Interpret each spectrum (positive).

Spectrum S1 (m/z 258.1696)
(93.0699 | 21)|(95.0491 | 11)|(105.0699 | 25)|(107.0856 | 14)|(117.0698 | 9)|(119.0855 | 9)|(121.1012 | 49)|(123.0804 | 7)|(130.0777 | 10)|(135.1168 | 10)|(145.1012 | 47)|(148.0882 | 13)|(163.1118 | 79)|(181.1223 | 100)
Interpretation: Fragment formulas: 181.1223 C11H17O2+, 163.1118 C11H15O+, 121.1012 C9H13+, 107.0856 C8H11+, 105.0699 C8H9+, 93.0699 C7H9+. Ion C13H24NO4+, likely [M+NH4]+ of C13H20O4; structure open. Confidence 0.99. tR 6.0 min.

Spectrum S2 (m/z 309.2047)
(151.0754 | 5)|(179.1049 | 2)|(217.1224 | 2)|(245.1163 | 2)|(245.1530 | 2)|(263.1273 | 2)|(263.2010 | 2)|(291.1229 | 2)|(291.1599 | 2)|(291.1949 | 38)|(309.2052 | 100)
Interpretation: Main product ions: 291.1949 C18H27O3+, 151.0754 C9H11O2+. Composition C18H29O4+; not identified further. Confidence 0.98. tR 6.1 min.

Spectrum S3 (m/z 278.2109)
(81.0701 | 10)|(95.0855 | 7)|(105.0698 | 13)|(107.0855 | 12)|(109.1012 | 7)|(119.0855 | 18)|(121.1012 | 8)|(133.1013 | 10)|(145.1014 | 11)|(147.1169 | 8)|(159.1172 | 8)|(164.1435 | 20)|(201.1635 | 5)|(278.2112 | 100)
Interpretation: Peaks explained: 164.1435 C11H18N+, 119.0855 C9H11+, 105.0698 C8H9+. Composition C17H28NO2+; not identified further. Confidence 0.94. tR 6.2 min.

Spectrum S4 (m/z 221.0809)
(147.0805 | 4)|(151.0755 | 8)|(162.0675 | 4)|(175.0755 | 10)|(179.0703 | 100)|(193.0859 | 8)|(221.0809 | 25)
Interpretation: Fragment formulas: 193.0859 C11H13O3+, 179.0703 C10H11O3+, 175.0755 C11H11O2+, 151.0755 C9H11O2+, 147.0805 C10H11O+. Composition C12H13O4+; not identified further. Confidence 1.00. tR 6.3 min.

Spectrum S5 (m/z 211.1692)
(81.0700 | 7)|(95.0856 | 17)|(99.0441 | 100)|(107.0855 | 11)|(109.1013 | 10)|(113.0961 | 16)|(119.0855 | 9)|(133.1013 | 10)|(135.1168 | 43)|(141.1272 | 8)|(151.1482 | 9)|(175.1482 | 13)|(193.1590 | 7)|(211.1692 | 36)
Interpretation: Assigned ions: 135.1168 C10H15+, 113.0961 C7H13O+, 99.0441 C5H7O2+, 95.0856 C7H11+. Composition C13H23O2+; not identified further. Confidence 0.99. tR 6.3 min.

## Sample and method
Source given for the study: environmental samples
Instrument: Q Exactive
Run details: material: seawater dissolved organic matter; method: C18 reverse phase, positive ESI, Q Exactive; extract: PPL solid-phase extraction, methanol elution; latitude and longitude as deposited: 34.85 N, 121.59 W
Project: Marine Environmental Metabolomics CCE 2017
